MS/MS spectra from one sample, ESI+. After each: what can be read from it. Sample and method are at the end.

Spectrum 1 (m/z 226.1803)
{81.0701 26 [C6H9+]; 83.0858 25 [C6H11+]; 84.9598 13; 93.0700 12 [C7H9+]; 95.0855 20 [C7H11+]; 97.1012 11 [C7H13+]; 107.0857 25 [C8H11+]; 121.1010 16 [C9H13+]; 162.0073 21; 163.1482 34 [C12H19+ (CH5NO2 lost)]; 173.1325 11 [C13H17+ (2 H2O + NH3 lost)]; 180.1748 80 [C12H22N+ (CH2O2 lost)]; 198.1850 15 [C12H24NO+ (CO lost)]; 226.1803 100 [C13H24NO2+ (precursor)]}
ID: Composition C13H24NO2+; not identified further. Retention 444 s.

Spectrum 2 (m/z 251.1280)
{83.0856 9 [C6H11+]; 107.0856 7 [C8H11+]; 123.0807 6; 125.0233 26 [C6H5O3+]; 145.1013 6 [C11H13+]; 149.0964 7 [C10H13O+]; 167.0702 9 [C9H11O3+ (C5H8O lost)]; 173.0960 9 [C12H13O+ (C2H6O3 lost)]; 191.1063 11 [C12H15O2+ (C2H4O2 lost)]; 193.0852 44 [C11H13O3+ (C3H6O lost)]; 205.1222 7 [C13H17O2+ (CH2O2 lost)]; 209.1172 38 [C12H17O3+ (C2H2O lost)]; 233.1170 8 [C14H17O3+ (H2O lost)]; 251.1270 100 [C14H19O4+ (precursor)]}
ID: Composition C14H19O4+; not identified further. Retention 420 s.

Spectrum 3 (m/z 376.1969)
{83.0494 100 [C5H7O+]; 87.0443 19 [C4H7O2+]; 95.0860 8 [C7H11+]; 97.0650 14 [C6H9O+]; 99.0442 14 [C5H7O2+]; 101.0599 22 [C5H9O2+]; 109.0649 7 [C7H9O+]; 113.0599 11 [C6H9O2+]; 123.0807 9; 155.0704 88 [C8H11O3+]; 169.0860 46 [C9H13O3+]; 173.0815 16 [C8H13O4+]; 259.1176 13 [C12H19O6+]; 359.1707 19 [C17H27O8+ (NH3 lost)]}
ID: C17H30NO8+; most likely C17H26O8 as [M+NH4]+. No structure assigned. Retention 544 s.
Chance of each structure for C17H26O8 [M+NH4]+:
CC1CCC(=O)OC(C)CC(=O)OC(C)CC(=O)OC(C)CC(=O)O1 (in silico) (13%)
none of these (87%)

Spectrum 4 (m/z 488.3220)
{87.0443 5 [C4H7O2+]; 97.0647 6 [C6H9O+]; 99.0440 4 [C5H7O2+]; 111.1170 13 [C8H15+]; 117.0547 100 [C5H9O3+]; 121.0649 17 [C8H9O+]; 123.0804 6; 129.1274 12 [C8H17O+]; 133.0650 7 [C9H9O+]; 161.0811 10 [C7H13O4+]; 165.0910 8 [C10H13O2+]; 175.1122 13 [C12H15O+]; 231.1750 10 [C16H23O+]; 275.2000 10}
ID: C25H46NO8+; most likely C25H42O8 as [M+NH4]+. No structure assigned. Retention 574 s.

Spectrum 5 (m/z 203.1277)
{83.0857 100 [C6H11+]; 93.0700 7 [C7H9+]; 95.0856 4; 97.0648 4 [C6H9O+]; 111.0805 78 [C7H11O+ (C3H8O3 lost)]; 121.0649 5 [C8H9O+ (C2H10O3 lost)]; 125.0963 5 [C8H13O+ (C2H6O3 lost)]; 129.0909 7 [C7H13O2+ (C3H6O2 lost)]; 139.0753 36 [C8H11O2+ (C2H8O2 lost)]; 143.1068 16 [C8H15O2+ (C2H4O2 lost)]; 157.0862 39 [C8H13O3+ (C2H6O lost)]; 161.0968 2; 171.1018 5 [C9H15O3+ (CH4O lost)]; 189.1123 74 [C9H17O4+ (CH2 lost)]}
ID: C10H19O4+; most likely C10H18O4 as [M+H]+. No structure assigned. Retention 494 s.
Chance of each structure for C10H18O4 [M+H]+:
8-ethoxy-8-oxooctanoic acid, CCOC(=O)CCCCCCC(=O)O (18%)
Dimethyl suberate, COC(=O)CCCCCCC(=O)OC (13%)
Sebacic acid, O=C(O)CCCCCCCCC(=O)O (9%)
COC(=O)CCCCCCCC(=O)O (8%)
none of these (52%)

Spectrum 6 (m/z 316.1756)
{87.0442 8 [C4H7O2+]; 93.0699 5 [C7H9+]; 117.0547 100 [C5H9O3+]; 121.0648 24 [C8H9O+]; 133.0646 2; 135.0806 4 [C9H11O+]; 153.0912 2; 155.1065 3; 161.0811 2; 161.0963 2; 165.0911 13 [C10H13O2+]; 179.1061 2; 221.1171 3; 299.1497 5 [C15H23O6+ (NH3 lost)]}
ID: Composition C15H26NO6+; not identified further. Retention 467 s.

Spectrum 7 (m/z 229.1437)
{81.0701 22 [C6H9+]; 83.0493 22 [C5H7O+]; 97.0650 26 [C6H9O+]; 109.0648 34 [C7H9O+]; 111.0441 100 [C6H7O2+]; 115.0754 40 [C6H11O2+]; 123.0804 23; 129.0548 48 [C6H9O3+]; 143.0701 23 [C7H11O3+ (C5H10O lost)]; 147.1168 19 [C11H15+ (CH6O4 lost)]; 151.1118 24 [C10H15O+ (C2H6O3 lost)]; 161.0809 38 [C7H13O4+ (C5H8 lost)]; 169.0859 24 [C9H13O3+ (C3H8O lost)]; 229.1443 85 [C12H21O4+ (precursor)]}
ID: Composition C12H21O4+; not identified further. Retention 414 s.
Chance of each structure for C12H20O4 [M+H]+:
C=CCCCOC(=O)CCCCCC(=O)O (in silico) (6%)
1,7-dioxacyclotetradecane-8,14-dione, O=C1CCCCCC(=O)OCCCCCO1 (4%)
none of these (90%)

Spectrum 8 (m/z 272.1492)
{93.0699 3; 100.1121 4; 111.0442 4; 117.0547 100 [C5H9O3+]; 121.0648 13 [C8H9O+]; 133.0648 7 [C9H9O+]; 135.0804 5 [C9H11O+]; 149.0960 10 [C10H13O+]; 177.0910 9 [C11H13O2+ (C2H9NO3 lost)]; 219.1383 5; 227.1756 6; 237.1480 4; 255.1232 14 [C13H19O5+ (NH3 lost)]; 255.1590 4}
ID: C13H22NO5+; most likely C13H18O5 as [M+NH4]+. No structure assigned. Retention 464 s.

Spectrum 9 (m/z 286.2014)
{95.0857 5 [C7H11+]; 109.1011 11 [C8H13+]; 113.0597 6 [C6H9O2+]; 123.0804 6; 135.0807 7 [C9H11O+]; 137.0961 8 [C9H13O+]; 139.0756 5 [C8H11O2+]; 149.1324 7 [C11H17+]; 151.1481 7 [C11H19+]; 191.1432 8 [C13H19O+ (C2H9NO3 lost)]; 193.1590 10 [C13H21O+ (C2H7NO3 lost)]; 195.1380 100 [C12H19O2+ (C3H9NO2 lost)]; 237.1494 7 [C14H21O3+ (CH7NO lost)]; 269.1750 91 [C15H25O4+ (NH3 lost)]}
ID: Composition C15H28NO4+; not identified further. Retention 590 s.

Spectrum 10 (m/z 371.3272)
{95.0857 3; 97.0651 2; 99.0442 2; 112.1120 4; 123.0418 6; 123.0801 5; 129.1386 3; 137.0579 3; 197.0781 2; 209.0784 4; 223.0941 3; 268.2639 100 [C17H34NO+]; 296.3309 3; 297.3347 11}
ID: Composition C21H43N2O3+; not identified further. Retention 578 s.

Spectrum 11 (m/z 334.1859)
{93.0701 18 [C7H9+]; 95.0491 18 [C6H7O+]; 95.0856 30 [C7H11+]; 97.0648 100 [C6H9O+]; 99.0441 31 [C5H7O2+]; 101.0598 37 [C5H9O2+]; 109.0648 30 [C7H9O+]; 111.0805 27 [C7H11O+]; 113.0596 66 [C6H9O2+]; 115.0756 40 [C6H11O2+]; 123.0803 27; 127.0755 23 [C7H11O2+]; 139.0751 17 [C8H11O2+]; 169.0860 24 [C9H13O3+]}
ID: C15H28NO7+; most likely C15H24O7 as [M+NH4]+. No structure assigned. Retention 479 s.

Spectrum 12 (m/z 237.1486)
{109.0649 15 [C7H9O+]; 135.0803 10 [C9H11O+]; 137.0961 14; 159.1169 9 [C12H15+ (C2H6O3 lost)]; 163.0753 14 [C10H11O2+ (C4H10O lost)]; 173.1324 10 [C13H17+ (CH2O2 + H2O lost)]; 177.1275 9 [C12H17O+ (C2H4O2 lost)]; 179.0679 9; 179.1067 21; 191.1430 100 [C13H19O+ (CH2O2 lost)]; 193.1583 12; 207.1381 26 [C13H19O2+ (CH2O lost)]; 219.1381 36 [C14H19O2+ (H2O lost)]; 237.1480 37 [C14H21O3+ (precursor)]}
ID: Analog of Terrecyclic Acid (C=C1C(=O)CC2C3CCC(C(=O)O)C12CC3(C)C); mass difference -12.0000, -C. So [M+H]+ of C14H20O3. Treat the relationship as a lead only. Retention 519 s.

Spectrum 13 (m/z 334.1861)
{85.0284 18 [C4H5O2+]; 85.0649 18 [C5H9O+]; 93.0699 19 [C7H9+]; 95.0855 23 [C7H11+]; 97.0649 100 [C6H9O+]; 99.0440 41 [C5H7O2+]; 101.0599 37 [C5H9O2+]; 109.0648 40 [C7H9O+]; 111.0803 27 [C7H11O+]; 113.0596 56 [C6H9O2+]; 115.0754 44 [C6H11O2+]; 123.0804 41; 131.0704 23 [C6H11O3+]; 169.0859 27 [C9H13O3+]}
ID: C15H28NO7+; most likely C15H24O7 as [M+NH4]+. No structure assigned. Retention 500 s.

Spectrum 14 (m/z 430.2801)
{87.0442 100 [C4H7O2+]; 103.0390 62 [C4H7O3+]; 111.1166 35 [C8H15+]; 121.0644 20 [C8H9O+]; 129.1276 37 [C8H17O+]; 133.0650 24 [C9H9O+]; 135.0806 24 [C9H11O+]; 165.0908 21 [C10H13O2+]; 175.1118 17 [C12H15O+]; 207.1378 36 [C13H19O2+]; 221.1177 22 [C13H17O3+]; 263.2007 50 [C17H27O2+]; 275.1997 21; 349.2374 16 [C21H33O4+ (CH7NO3 lost)]}
ID: C22H40NO7+; most likely C22H36O7 as [M+NH4]+. No structure assigned. Retention 521 s.

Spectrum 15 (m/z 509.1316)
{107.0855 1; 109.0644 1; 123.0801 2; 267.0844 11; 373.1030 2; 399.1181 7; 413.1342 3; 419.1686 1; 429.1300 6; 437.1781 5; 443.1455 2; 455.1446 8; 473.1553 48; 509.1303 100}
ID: No confident match or formula. Retention 415 s.

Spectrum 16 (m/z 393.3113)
{81.0701 7 [C6H9+]; 95.0856 5 [C7H11+]; 97.0647 4 [C6H9O+]; 107.0855 3 [C8H11+]; 109.1012 5 [C8H13+]; 121.1013 3 [C9H13+]; 147.1167 3 [C11H15+]; 231.2103 7 [C17H27+]; 249.2206 4 [C17H29O+]; 266.2480 56 [C17H32NO+]; 357.2892 6 [C23H37N2O+ (2 H2O lost)]; 375.1792 3; 375.3005 68 [C23H39N2O2+ (H2O lost)]; 393.3111 100 [C23H41N2O3+ (precursor)]}
ID: Composition C23H41N2O3+; not identified further. Retention 534 s.

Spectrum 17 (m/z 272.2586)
{86.0601 5 [C4H8NO+]; 100.0757 13 [C5H10NO+]; 111.0442 3; 118.0861 1; 121.1009 1; 167.1066 2; 195.1382 4; 209.1175 2; 227.1759 3; 237.1121 1; 254.2481 100 [C16H32NO+ (H2O lost)]; 255.1225 2; 255.1600 2; 272.2587 28 [C16H34NO2+ (precursor)]}
ID: C16H34NO2+; most likely C16H33NO2 as [M+H]+. No structure assigned. Retention 541 s.
Chance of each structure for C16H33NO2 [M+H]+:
CCCCCCCCCCCCN1CCOC(O)C1 (in silico) (11%)
none of these (89%)

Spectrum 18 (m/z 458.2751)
{87.0443 4 [C4H7O2+]; 97.1013 12 [C7H13+]; 117.0547 100 [C5H9O3+]; 121.0647 5 [C8H9O+]; 123.0417 6; 143.1071 26 [C8H15O2+]; 161.0963 10 [C11H13O+]; 227.1434 8 [C16H19O+]; 245.1536 7 [C16H21O2+]; 259.1693 4; 277.1804 11 [C17H25O3+]; 289.1810 9; 363.2178 30 [C21H31O5+ (C2H9NO3 lost)]; 423.2391 38 [C23H35O7+ (H2O + NH3 lost)]}
ID: C23H40NO8+; most likely C23H36O8 as [M+NH4]+. No structure assigned. Retention 556 s.

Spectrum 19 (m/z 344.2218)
{89.0598 12; 95.0855 6 [C7H11+]; 98.0601 18 [C5H8NO+]; 109.0649 8 [C7H9O+]; 123.0804 15; 133.0862 9; 157.1014 9 [C12H13+]; 159.1175 5 [C12H15+]; 185.0961 78 [C13H13O+]; 202.1227 17 [C13H16NO+]; 273.1632 11 [C21H21+ (H9NO3 lost)]; 291.1722 8; 326.2117 7 [C21H28NO2+ (H2O lost)]; 344.2224 100 [C21H30NO3+ (precursor)]}
ID: Composition C21H30NO3+; not identified further. Retention 491 s.

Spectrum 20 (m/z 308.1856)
{97.0646 7 [C6H9O+]; 99.0803 30 [C6H11O+]; 133.0644 7 [C9H9O+]; 151.0757 12 [C9H11O2+]; 161.0599 24 [C10H9O2+]; 185.0598 8; 193.0859 100 [C11H13O3+]; 201.1273 8 [C14H17O+]; 203.0701 7; 217.0862 8; 231.1372 6 [C15H19O2+ (C2H7NO2 lost)]; 273.1484 12 [C17H21O3+ (H2O + NH3 lost)]; 291.1593 93 [C17H23O4+ (NH3 lost)]; 308.1873 11 [C17H26NO4+ (precursor)]}
ID: C17H26NO4+; most likely C17H22O4 as [M+NH4]+. No structure assigned. Retention 536 s.

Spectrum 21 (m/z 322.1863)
{95.0856 38 [C7H11+]; 97.0648 13 [C6H9O+]; 107.0856 24 [C8H11+]; 135.0803 21 [C9H11O+]; 155.0709 16 [C8H11O3+]; 163.0756 37 [C10H11O2+]; 167.1068 32 [C10H15O2+]; 177.0912 49 [C11H13O2+]; 181.0860 17; 191.0699 18 [C11H11O3+]; 205.0860 47 [C12H13O3+]; 223.0965 68 [C12H15O4+ (C2H13NO3 lost)]; 241.1070 100 [C12H17O5+ (C2H11NO2 lost)]; 273.1335 90 [C13H21O6+ (CH7NO lost)]}
ID: C14H28NO7+; most likely C14H24O7 as [M+NH4]+. No structure assigned. Retention 430 s.

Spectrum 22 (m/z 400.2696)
{87.0442 5 [C4H7O2+]; 111.1169 26 [C8H15+]; 117.0547 100 [C5H9O3+]; 121.0649 7 [C8H9O+]; 129.1275 33 [C8H17O+]; 133.0649 8 [C9H9O+]; 149.0962 8 [C10H13O+]; 175.1119 5 [C12H15O+]; 177.0913 8 [C11H13O2+]; 187.1116 4 [C13H15O+]; 231.1745 6; 255.1230 21 [C13H19O5+]; 295.1541 4; 365.2328 6 [C21H33O5+ (H2O + NH3 lost)]}
ID: C21H38NO6+; most likely C21H34O6 as [M+NH4]+. No structure assigned. Retention 576 s.

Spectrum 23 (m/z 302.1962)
{97.0648 18 [C6H9O+]; 99.0441 28 [C5H7O2+]; 101.0598 22 [C5H9O2+]; 107.0854 15 [C8H11+]; 113.0596 13 [C6H9O2+]; 121.1012 22 [C9H13+]; 123.0804 14; 127.0755 14 [C7H11O2+]; 167.1069 21 [C10H15O2+]; 175.1120 16 [C12H15O+]; 193.1219 16 [C12H17O2+]; 203.1073 10 [C13H15O2+ (C2H13NO3 lost)]; 221.1170 14 [C13H17O3+ (C2H11NO2 lost)]; 253.1436 100 [C14H21O4+ (CH7NO lost)]}
ID: Composition C15H28NO5+; not identified further. Retention 458 s.

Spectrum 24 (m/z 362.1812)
{87.0442 13 [C4H7O2+]; 95.0856 5 [C7H11+]; 97.0650 14 [C6H9O+]; 99.0442 10 [C5H7O2+]; 101.0599 6 [C5H9O2+]; 109.0648 5 [C7H9O+]; 111.0806 6 [C7H11O+]; 113.0598 10 [C6H9O2+]; 123.0804 7; 155.0703 100 [C8H11O3+]; 173.0808 11 [C8H13O4+]; 241.1064 11 [C12H17O5+]; 259.1173 18 [C12H19O6+]; 345.1544 17 [C16H25O8+ (NH3 lost)]}
ID: C16H28NO8+; most likely C16H24O8 as [M+NH4]+. No structure assigned. Retention 488 s.
Chance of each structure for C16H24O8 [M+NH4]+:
CC1CC(=O)OC(C)CC(=O)OC(C)CC(=O)OC(C)CC(=O)O1 (46%)
none of these (54%)

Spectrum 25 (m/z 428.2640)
{83.0493 22 [C5H7O+]; 95.0492 26 [C6H7O+]; 95.0856 15 [C7H11+]; 109.0648 24 [C7H9O+]; 123.0805 13; 125.0597 12 [C7H9O2+]; 139.1115 14 [C9H15O+]; 140.1070 12 [C8H14NO+]; 157.0861 20 [C8H13O3+]; 165.0911 100 [C10H13O2+]; 197.1172 59 [C11H17O3+]; 214.1438 13 [C11H20NO3+]; 285.1853 12 [C19H25O2+]; 317.2112 12 [C20H29O3+]}
ID: C22H38NO7+; most likely C22H37NO7 as [M+H]+. No structure assigned. Retention 509 s.

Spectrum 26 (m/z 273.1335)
{95.0856 64 [C7H11+]; 107.0855 65 [C8H11+]; 121.0649 48 [C8H9O+]; 135.0804 79 [C9H11O+]; 155.0702 44 [C8H11O3+]; 163.0754 100 [C10H11O2+]; 167.1066 42 [C10H15O2+]; 173.0596 34 [C11H9O2+]; 177.0911 89 [C11H13O2+ (C2H8O4 lost)]; 181.0860 37 [C10H13O3+ (C3H8O3 lost)]; 191.0701 34 [C11H11O3+ (C2H10O3 lost)]; 205.0861 60 [C12H13O3+ (CH8O3 lost)]; 223.0967 56 [C12H15O4+ (CH6O2 lost)]; 241.1076 60 [C12H17O5+ (CH4O lost)]}
ID: Composition C13H21O6+; not identified further. Retention 430 s.

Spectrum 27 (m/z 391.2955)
{81.0700 4; 93.0700 4; 109.0648 6 [C7H9O+]; 119.0853 4; 133.1011 4; 145.1009 4 [C11H13+]; 149.0235 100 [C8H5O3+]; 159.1169 4; 167.0337 9; 229.1952 4 [C17H25+]; 247.2055 8 [C17H27O+]; 264.2323 33 [C17H30NO+]; 373.2850 57 [C23H37N2O2+ (H2O lost)]; 391.2957 65 [C23H39N2O3+ (precursor)]}
ID: Composition C23H39N2O3+; not identified further. Retention 465 s.

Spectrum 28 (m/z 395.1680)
{97.0649 1 [C6H9O+]; 123.0418 2 [C5H8NaO2+]; 123.0805 1; 137.0576 1 [C6H10NaO2+]; 165.0902 1; 193.0838 2 [C9H14NaO3+]; 195.0630 5 [C8H12NaO4+]; 209.0787 19 [C9H14NaO4+]; 223.0941 6 [C10H16NaO4+]; 259.1690 1 [C17H23O2+]; 295.1155 19 [C13H20NaO6+]; 309.1314 13 [C14H22NaO6+ (C4H6O2 lost)]; 320.9998 3; 395.1676 100 [C18H28NaO8+ (precursor)]}
ID: Composition C18H28NaO8+; not identified further. Retention 580 s.

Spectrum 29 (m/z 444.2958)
{87.0442 8 [C4H7O2+]; 111.1169 17 [C8H15+]; 117.0547 100 [C5H9O3+]; 121.0648 10 [C8H9O+]; 129.1274 17 [C8H17O+]; 133.0648 6 [C9H9O+]; 161.0811 4; 165.0911 9 [C10H13O2+]; 175.1119 9 [C12H15O+]; 231.1745 6 [C16H23O+]; 263.2008 4; 275.2008 15; 299.1493 6 [C15H23O6+]; 339.1805 4}
ID: C23H42NO7+; most likely C23H38O7 as [M+NH4]+. No structure assigned. Retention 575 s.

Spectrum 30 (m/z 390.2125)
{83.0494 100 [C5H7O+]; 87.0442 8 [C4H7O2+]; 97.0648 2; 99.0442 2; 101.0599 25 [C5H9O2+]; 155.0705 13 [C8H11O3+]; 169.0861 32 [C9H13O3+]; 173.0811 5 [C8H13O4+]; 183.1016 5 [C10H15O3+]; 187.0969 6 [C9H15O4+]; 255.1229 4; 269.1388 2; 273.1339 6 [C13H21O6+]; 373.1873 6}
ID: C18H32NO8+; most likely C18H28O8 as [M+NH4]+. No structure assigned. Retention 580 s.

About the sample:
Source given for the study: environmental samples
Acquired on: Q Exactive
Sample: setting: dark incubation experiment; extract: PPL solid-phase extraction, methanol eluate; material: seawater dissolved organic matter extract
Data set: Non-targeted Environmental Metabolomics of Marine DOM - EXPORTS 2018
